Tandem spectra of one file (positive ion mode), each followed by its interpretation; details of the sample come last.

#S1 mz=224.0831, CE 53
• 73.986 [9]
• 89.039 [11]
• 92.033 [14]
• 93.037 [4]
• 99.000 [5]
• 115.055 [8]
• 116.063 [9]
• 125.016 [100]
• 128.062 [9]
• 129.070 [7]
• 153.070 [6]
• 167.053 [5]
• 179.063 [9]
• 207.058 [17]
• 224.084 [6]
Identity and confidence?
Composition C12H15ClNO+; not identified further. Likely class: Benzene and substituted derivatives. Observed at 4.0 min.
Assigned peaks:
- 89.039: C7H5+
- 99.000: C5H4Cl+
- 115.055: C9H7+
- 125.016: C7H6Cl+ (loss of C5H9NO)
- 129.070: C10H9+ (loss of C2H6ClNO)
- 179.063: C11H12Cl+ (loss of CH3NO)
- 207.058: C12H12ClO+ (loss of NH3)
- 224.084: C12H15ClNO+ precursor

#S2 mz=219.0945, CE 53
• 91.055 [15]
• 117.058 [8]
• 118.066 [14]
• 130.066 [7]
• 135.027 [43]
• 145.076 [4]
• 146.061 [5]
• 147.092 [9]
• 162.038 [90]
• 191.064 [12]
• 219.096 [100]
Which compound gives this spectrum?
Likely formula C12H14N2S ([M+H]+, ion C12H15N2S+). Observed at 4.1 min.
Assigned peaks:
- 91.055: C7H7+
- 118.066: C8H8N+
- 130.066: C9H8N+ (loss of C3H7NS)
- 135.027: C8H7S+ (loss of C4H8N2)
- 145.076: C9H9N2+ (loss of C3H6S)
- 147.092: C9H11N2+ (loss of C3H4S)
- 162.038: C9H8NS+ (loss of C3H7N)
- 191.064: C10H11N2S+ (loss of C2H4)
- 219.096: C12H15N2S+ precursor

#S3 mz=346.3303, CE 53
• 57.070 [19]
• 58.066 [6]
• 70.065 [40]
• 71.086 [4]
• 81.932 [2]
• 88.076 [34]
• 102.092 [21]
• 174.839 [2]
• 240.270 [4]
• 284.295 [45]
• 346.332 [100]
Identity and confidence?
Composition C20H44NO3+; not identified further. Observed at 4.2 min.
Assigned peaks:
- 57.070: C4H9+
- 58.066: C3H8N+
- 70.065: C4H8N+
- 71.086: C5H11+
- 88.076: C4H10NO+
- 102.092: C5H12NO+
- 240.270: C16H34N+
- 284.295: C18H38NO+ (loss of C2H6O2)
- 346.332: C20H44NO3+ precursor

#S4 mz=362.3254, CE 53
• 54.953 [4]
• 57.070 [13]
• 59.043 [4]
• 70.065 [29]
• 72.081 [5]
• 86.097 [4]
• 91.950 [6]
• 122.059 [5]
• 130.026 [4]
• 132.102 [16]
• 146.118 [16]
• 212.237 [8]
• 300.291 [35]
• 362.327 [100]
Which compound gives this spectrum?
Composition C20H44NO4+; not identified further. Observed at 4.3 min.
Assigned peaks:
- 57.070: C4H9+
- 70.065: C4H8N+
- 72.081: C4H10N+
- 86.097: C5H12N+
- 132.102: C6H14NO2+
- 146.118: C7H16NO2+
- 212.237: C14H30N+
- 300.291: C18H38NO2+ (loss of C2H6O2)
- 362.327: C20H44NO4+ precursor

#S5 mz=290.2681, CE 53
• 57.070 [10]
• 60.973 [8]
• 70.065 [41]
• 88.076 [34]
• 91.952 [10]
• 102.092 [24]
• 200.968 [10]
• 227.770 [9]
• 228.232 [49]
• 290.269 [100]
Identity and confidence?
Composition C16H36NO3+; not identified further. Likely class: Organonitrogen compounds. Observed at 4.5 min.
Assigned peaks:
- 57.070: C4H9+
- 70.065: C4H8N+
- 88.076: C4H10NO+
- 102.092: C5H12NO+
- 228.232: C14H30NO+ (loss of C2H6O2)
- 290.269: C16H36NO3+ precursor

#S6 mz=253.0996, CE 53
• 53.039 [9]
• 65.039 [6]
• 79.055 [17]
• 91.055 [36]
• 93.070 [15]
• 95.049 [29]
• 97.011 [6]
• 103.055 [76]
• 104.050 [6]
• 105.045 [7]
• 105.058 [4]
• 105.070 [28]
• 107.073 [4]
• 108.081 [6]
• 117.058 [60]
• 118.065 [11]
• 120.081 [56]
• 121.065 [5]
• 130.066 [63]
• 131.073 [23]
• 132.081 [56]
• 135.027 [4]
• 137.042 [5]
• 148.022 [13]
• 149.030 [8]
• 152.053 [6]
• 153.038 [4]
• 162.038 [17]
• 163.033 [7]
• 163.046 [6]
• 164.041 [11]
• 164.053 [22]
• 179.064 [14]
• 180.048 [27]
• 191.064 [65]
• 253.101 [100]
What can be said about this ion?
Likely formula C12H16N2O2S ([M+H]+, ion C12H17N2O2S+). Observed at 4.2 min.
Assigned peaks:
- 53.039: C4H5+
- 65.039: C5H5+
- 79.055: C6H7+
- 91.055: C7H7+
- 93.070: C7H9+
- 95.049: C6H7O+
- 97.011: C5H5S+
- 103.055: C8H7+
- 104.050: C7H6N+
- 105.045: C6H5N2+
- 105.070: C8H9+
- 108.081: C7H10N+
- 117.058: C8H7N+•
- 118.065: C8H8N+
- 120.081: C8H10N+
- 121.065: C8H9O+
- 130.066: C9H8N+
- 131.073: C9H9N+•
- 132.081: C9H10N+
- 135.027: C8H7S+
- 137.042: C8H9S+
- 148.022: C8H6NS+
- 149.030: C8H7NS+•
- 152.053: C8H10NS+
- 153.038: C8H9OS+
- 162.038: C9H8NS+ (loss of C3H9NO2)
- 163.033: C8H7N2S+ (loss of C4H10O2)
- 164.041: C8H8N2S+•
- 164.053: C9H10NS+ (loss of C3H7NO2)
- 179.064: C9H11N2S+ (loss of C3H6O2)
- 180.048: C9H10NOS+ (loss of C3H7NO)
- 191.064: C10H11N2S+ (loss of C2H6O2)
- 253.101: C12H17N2O2S+ precursor

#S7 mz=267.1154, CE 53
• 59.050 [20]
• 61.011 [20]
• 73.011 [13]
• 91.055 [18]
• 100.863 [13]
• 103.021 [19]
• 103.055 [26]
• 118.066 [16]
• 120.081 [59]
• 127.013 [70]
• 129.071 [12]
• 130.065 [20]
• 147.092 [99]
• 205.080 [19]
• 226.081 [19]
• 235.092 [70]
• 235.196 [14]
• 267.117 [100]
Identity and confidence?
Likely formula C13H18N2O2S ([M+H]+, ion C13H19N2O2S+). Likely class: Benzene and substituted derivatives. Observed at 4.3 min.
Assigned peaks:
- 59.050: C3H7O+
- 61.011: C2H5S+
- 73.011: C3H5S+
- 91.055: C7H7+
- 103.021: C4H7OS+
- 103.055: C8H7+
- 118.066: C8H8N+
- 120.081: C8H10N+
- 129.071: C10H9+
- 130.065: C9H8N+
- 147.092: C9H11N2+
- 205.080: C11H13N2S+ (loss of C2H6O2)
- 267.117: C13H19N2O2S+ precursor

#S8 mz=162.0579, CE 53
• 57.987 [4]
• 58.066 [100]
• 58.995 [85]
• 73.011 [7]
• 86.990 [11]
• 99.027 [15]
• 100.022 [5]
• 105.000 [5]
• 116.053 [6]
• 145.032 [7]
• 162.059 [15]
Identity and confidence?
Likely formula C6H11NO2S ([M+H]+, ion C6H12NO2S+). Likely class: Carboxylic acids and derivatives. Observed at 3.7 min.
Structure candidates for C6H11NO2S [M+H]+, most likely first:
- CC1(C)NC(C(=O)O)CS1: 29%
- 2-ethyl-1,3-thiazolidine-4-carboxylic acid, CCC1NC(C(=O)O)CS1: 24%
- 6-methylthiomorpholine-3-carboxylic acid, CC1CNC(C(=O)O)CS1: 4%
- not listed: 43%
Assigned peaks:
- 58.066: C3H8N+
- 58.995: C2H3S+
- 73.011: C3H5S+ (loss of C3H7NO2)
- 86.990: C3H3OS+ (loss of C3H9NO)
- 99.027: C5H7S+ (loss of CH5NO2)
- 100.022: C4H6NS+ (loss of C2H6O2)
- 105.000: C3H5O2S+ (loss of C3H7N)
- 116.053: C5H10NS+ (loss of CH2O2)
- 145.032: C6H9O2S+ (loss of NH3)
- 162.059: C6H12NO2S+ precursor

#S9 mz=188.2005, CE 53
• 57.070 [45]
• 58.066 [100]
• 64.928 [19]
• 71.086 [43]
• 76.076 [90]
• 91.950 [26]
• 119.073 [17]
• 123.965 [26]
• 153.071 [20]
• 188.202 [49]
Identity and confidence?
Likely formula C11H25NO ([M+H]+, ion C11H26NO+). Observed at 4.4 min.
Assigned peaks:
- 57.070: C4H9+
- 58.066: C3H8N+
- 71.086: C5H11+
- 76.076: C3H10NO+
- 188.202: C11H26NO+ precursor

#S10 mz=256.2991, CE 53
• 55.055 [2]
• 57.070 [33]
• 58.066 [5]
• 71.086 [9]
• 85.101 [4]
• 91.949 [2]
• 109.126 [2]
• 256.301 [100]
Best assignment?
Composition C17H38N+; not identified further. Likely class: Organonitrogen compounds. Observed at 3.7 min.
Assigned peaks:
- 55.055: C4H7+
- 57.070: C4H9+
- 58.066: C3H8N+
- 71.086: C5H11+
- 85.101: C6H13+
- 256.301: C17H38N+ precursor

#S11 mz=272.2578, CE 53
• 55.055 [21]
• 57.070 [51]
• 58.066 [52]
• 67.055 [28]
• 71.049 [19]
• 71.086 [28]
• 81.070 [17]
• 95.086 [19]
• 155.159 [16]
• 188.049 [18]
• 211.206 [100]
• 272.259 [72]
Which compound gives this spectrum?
Likely formula C16H33NO2 ([M+H]+, ion C16H34NO2+). Observed at 4.4 min.
Assigned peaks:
- 55.055: C4H7+
- 57.070: C4H9+
- 58.066: C3H8N+
- 67.055: C5H7+
- 71.049: C4H7O+
- 71.086: C5H11+
- 81.070: C6H9+
- 95.086: C7H11+
- 211.206: C14H27O+ (loss of C2H7NO)
- 272.259: C16H34NO2+ precursor

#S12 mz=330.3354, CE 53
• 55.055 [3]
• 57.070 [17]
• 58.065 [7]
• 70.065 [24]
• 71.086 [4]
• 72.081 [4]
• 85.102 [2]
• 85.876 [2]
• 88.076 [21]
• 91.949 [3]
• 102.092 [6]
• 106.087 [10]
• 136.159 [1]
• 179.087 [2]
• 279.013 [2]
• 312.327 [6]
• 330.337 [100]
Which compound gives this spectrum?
Composition C20H44NO2+; not identified further. Observed at 4.2 min.
Assigned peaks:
- 55.055: C4H7+
- 57.070: C4H9+
- 71.086: C5H11+
- 85.102: C6H13+
- 312.327: C20H42NO+ (loss of H2O)
- 330.337: C20H44NO2+ precursor

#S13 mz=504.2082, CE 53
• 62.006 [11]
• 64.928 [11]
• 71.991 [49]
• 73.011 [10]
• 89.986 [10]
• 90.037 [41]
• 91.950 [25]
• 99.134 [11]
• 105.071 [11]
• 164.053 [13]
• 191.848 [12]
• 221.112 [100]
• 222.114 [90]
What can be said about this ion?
No annotation. Observed at 3.9 min.

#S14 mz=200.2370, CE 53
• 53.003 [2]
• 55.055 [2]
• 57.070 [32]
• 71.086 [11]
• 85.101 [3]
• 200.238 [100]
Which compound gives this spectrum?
Composition C13H30N+; not identified further. Likely class: Organonitrogen compounds. Observed at 4.0 min.
Assigned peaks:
- 55.055: C4H7+
- 57.070: C4H9+
- 71.086: C5H11+
- 85.101: C6H13+
- 200.238: C13H30N+ precursor

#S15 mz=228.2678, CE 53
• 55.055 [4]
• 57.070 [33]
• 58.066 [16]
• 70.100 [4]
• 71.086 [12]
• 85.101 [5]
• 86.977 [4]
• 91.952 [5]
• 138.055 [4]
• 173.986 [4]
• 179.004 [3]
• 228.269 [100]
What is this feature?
Composition C15H34N+; not identified further. Observed at 3.8 min.
Assigned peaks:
- 55.055: C4H7+
- 57.070: C4H9+
- 58.066: C3H8N+
- 71.086: C5H11+
- 85.101: C6H13+
- 228.269: C15H34N+ precursor

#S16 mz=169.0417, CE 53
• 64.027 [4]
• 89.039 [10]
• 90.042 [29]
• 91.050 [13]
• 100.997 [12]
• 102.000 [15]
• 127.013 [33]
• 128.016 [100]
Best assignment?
Not annotated. Observed at 3.6 min.

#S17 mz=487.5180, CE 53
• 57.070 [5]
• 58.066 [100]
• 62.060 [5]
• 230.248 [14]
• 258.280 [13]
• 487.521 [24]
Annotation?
Unassigned. Observed at 3.9 min.

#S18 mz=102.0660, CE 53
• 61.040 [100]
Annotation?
Composition C3H8N3O+; not identified further. Observed at 4.2 min.

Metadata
Organism: Rattus norvegicus
Instrument: Thermo Q Exactive Orbitrap
Preparation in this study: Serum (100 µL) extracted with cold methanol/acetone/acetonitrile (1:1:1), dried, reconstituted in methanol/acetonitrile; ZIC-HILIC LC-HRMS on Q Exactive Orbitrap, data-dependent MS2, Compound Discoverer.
Material: serum
Time: 3 weeks treatment
Health: control (group housed)
Treatment: vehicle (saline)
Sample: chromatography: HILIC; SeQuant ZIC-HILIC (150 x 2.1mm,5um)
Data set: Potential serum metabolite markers and predictive features of depressive-like behavior and effective fluoxetine treatment in chronically socially isolated rats
